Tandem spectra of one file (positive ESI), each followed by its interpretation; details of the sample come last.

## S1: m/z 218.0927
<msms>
  <ion mz="93.0452" RelativeIntensity="11" label="C5H5N2+"/>
  <ion mz="105.0602" RelativeIntensity="14"/>
  <ion mz="118.0655" RelativeIntensity="15" label="C8H8N+"/>
  <ion mz="130.0634" RelativeIntensity="11"/>
  <ion mz="131.0605" RelativeIntensity="10" label="C8H7N2+ (loss of C3H5NO2)"/>
  <ion mz="132.0663" RelativeIntensity="20"/>
  <ion mz="145.0760" RelativeIntensity="100" label="C9H9N2+ (loss of C2H3NO2)"/>
  <ion mz="146.0806" RelativeIntensity="19"/>
  <ion mz="156.0654" RelativeIntensity="10"/>
  <ion mz="158.0716" RelativeIntensity="21" label="C9H8N3+ (loss of C2H4O2)"/>
  <ion mz="159.0823" RelativeIntensity="19"/>
  <ion mz="172.0624" RelativeIntensity="54"/>
  <ion mz="172.0876" RelativeIntensity="60" label="C10H10N3+ (loss of CH2O2)"/>
  <ion mz="173.0702" RelativeIntensity="50" label="C10H9N2O+ (loss of CH3NO)"/>
  <ion mz="174.0753" RelativeIntensity="10"/>
  <ion mz="174.1004" RelativeIntensity="21"/>
  <ion mz="191.0837" RelativeIntensity="12"/>
  <ion mz="218.0933" RelativeIntensity="23" label="precursor"/>
</msms>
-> Ion C11H12N3O2+, likely [M+H]+ of C11H11N3O2; structure open. Elutes at 0.3 min.

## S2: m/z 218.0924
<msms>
  <ion mz="93.0461" RelativeIntensity="9" label="C5H5N2+"/>
  <ion mz="95.0608" RelativeIntensity="20" label="C5H7N2+"/>
  <ion mz="104.0506" RelativeIntensity="8" label="C7H6N+"/>
  <ion mz="110.0705" RelativeIntensity="9" label="C5H8N3+"/>
  <ion mz="118.0634" RelativeIntensity="14"/>
  <ion mz="130.0668" RelativeIntensity="13"/>
  <ion mz="131.0613" RelativeIntensity="9" label="C8H7N2+ (loss of C3H5NO2)"/>
  <ion mz="132.0687" RelativeIntensity="10"/>
  <ion mz="133.0730" RelativeIntensity="12"/>
  <ion mz="145.0758" RelativeIntensity="100" label="C9H9N2+ (loss of C2H3NO2)"/>
  <ion mz="146.0803" RelativeIntensity="31"/>
  <ion mz="147.0906" RelativeIntensity="11" label="C9H11N2+ (loss of C2HNO2)"/>
  <ion mz="158.0722" RelativeIntensity="24" label="C9H8N3+ (loss of C2H4O2)"/>
  <ion mz="172.0868" RelativeIntensity="77" label="C10H10N3+ (loss of CH2O2)"/>
  <ion mz="173.0941" RelativeIntensity="8"/>
  <ion mz="174.1054" RelativeIntensity="10"/>
  <ion mz="191.0806" RelativeIntensity="8" label="C10H11N2O2+ (loss of HCN)"/>
  <ion mz="218.0907" RelativeIntensity="11" label="precursor"/>
</msms>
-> Ion C11H12N3O2+, likely [M+H]+ of C11H11N3O2; structure open. Elutes at 0.7 min.

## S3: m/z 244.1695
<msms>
  <ion mz="66.9137" RelativeIntensity="10"/>
  <ion mz="130.0639" RelativeIntensity="10" label="C9H8N+"/>
  <ion mz="132.0485" RelativeIntensity="11"/>
  <ion mz="133.0005" RelativeIntensity="11"/>
  <ion mz="152.0021" RelativeIntensity="9"/>
  <ion mz="158.0641" RelativeIntensity="19"/>
  <ion mz="159.0674" RelativeIntensity="100"/>
  <ion mz="160.0703" RelativeIntensity="24"/>
  <ion mz="161.0740" RelativeIntensity="9"/>
  <ion mz="172.0476" RelativeIntensity="9"/>
  <ion mz="172.0760" RelativeIntensity="37" label="C11H10NO+ (loss of C5H12)"/>
  <ion mz="173.0747" RelativeIntensity="19"/>
  <ion mz="174.9777" RelativeIntensity="9"/>
  <ion mz="185.0881" RelativeIntensity="9"/>
  <ion mz="186.0876" RelativeIntensity="9"/>
  <ion mz="198.0925" RelativeIntensity="17"/>
  <ion mz="199.1126" RelativeIntensity="9" label="C14H15O+ (loss of C2H7N)"/>
  <ion mz="244.1678" RelativeIntensity="47" label="precursor"/>
</msms>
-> Ion C16H22NO+, likely [M+H]+ of C16H21NO; structure open. Likely class: Quinolines and derivatives. Elutes at 5.3 min.
Possible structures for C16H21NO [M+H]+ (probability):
  HHQ, CCCCCCCc1cc(=O)c2ccccc2[nH]1: 15%
  2-(5-methylhexyl)-1H-quinolin-4-one, CC(C)CCCCc1cc(=O)c2ccccc2[nH]1: 6%
  not listed: 79%

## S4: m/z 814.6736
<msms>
  <ion mz="184.0735" RelativeIntensity="100" label="C5H15NO4P+"/>
  <ion mz="185.0773" RelativeIntensity="8"/>
  <ion mz="219.1513" RelativeIntensity="7"/>
  <ion mz="252.2683" RelativeIntensity="10" label="C17H34N+"/>
  <ion mz="264.2688" RelativeIntensity="31" label="C18H34N+"/>
  <ion mz="265.2750" RelativeIntensity="7"/>
  <ion mz="578.5200" RelativeIntensity="7"/>
  <ion mz="604.5971" RelativeIntensity="14"/>
  <ion mz="605.6050" RelativeIntensity="10" label="C44H77+"/>
  <ion mz="606.6103" RelativeIntensity="7"/>
  <ion mz="616.5964" RelativeIntensity="23"/>
  <ion mz="617.6071" RelativeIntensity="14" label="C45H77+"/>
  <ion mz="618.6093" RelativeIntensity="14"/>
  <ion mz="634.6107" RelativeIntensity="14"/>
  <ion mz="635.6155" RelativeIntensity="7" label="C45H79O+"/>
  <ion mz="636.6201" RelativeIntensity="6"/>
  <ion mz="797.6794" RelativeIntensity="8"/>
  <ion mz="812.5061" RelativeIntensity="8"/>
</msms>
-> The ion is best explained as C47H93NO7P+. Elutes at 10.0 min.

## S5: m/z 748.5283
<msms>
  <ion mz="184.0719" RelativeIntensity="30" label="C5H15NO4P+"/>
  <ion mz="233.0792" RelativeIntensity="12"/>
  <ion mz="251.0908" RelativeIntensity="28"/>
  <ion mz="308.2915" RelativeIntensity="12"/>
  <ion mz="397.2641" RelativeIntensity="12"/>
  <ion mz="497.2928" RelativeIntensity="12"/>
  <ion mz="576.3839" RelativeIntensity="15" label="C33H55NO5P+"/>
  <ion mz="577.3853" RelativeIntensity="11"/>
  <ion mz="605.5490" RelativeIntensity="38" label="C39H73O4+"/>
  <ion mz="666.5280" RelativeIntensity="31"/>
  <ion mz="666.6385" RelativeIntensity="12"/>
  <ion mz="667.5294" RelativeIntensity="11"/>
  <ion mz="688.5115" RelativeIntensity="33"/>
  <ion mz="689.5150" RelativeIntensity="19"/>
  <ion mz="744.5358" RelativeIntensity="16"/>
  <ion mz="745.5352" RelativeIntensity="21"/>
  <ion mz="746.5305" RelativeIntensity="13"/>
  <ion mz="748.5332" RelativeIntensity="100"/>
</msms>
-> The ion is best explained as C43H75NO7P+. Elutes at 11.4 min.

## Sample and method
Study organism: Homo sapiens
MS platform: maXis
Study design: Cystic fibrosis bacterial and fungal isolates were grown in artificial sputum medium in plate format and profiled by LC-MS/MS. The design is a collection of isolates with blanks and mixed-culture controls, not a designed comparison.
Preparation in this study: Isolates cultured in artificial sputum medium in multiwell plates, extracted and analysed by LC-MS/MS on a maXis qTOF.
This injection: material: culture; medium: artificial sputum medium
Project: CF Strains ASM Media
Accession: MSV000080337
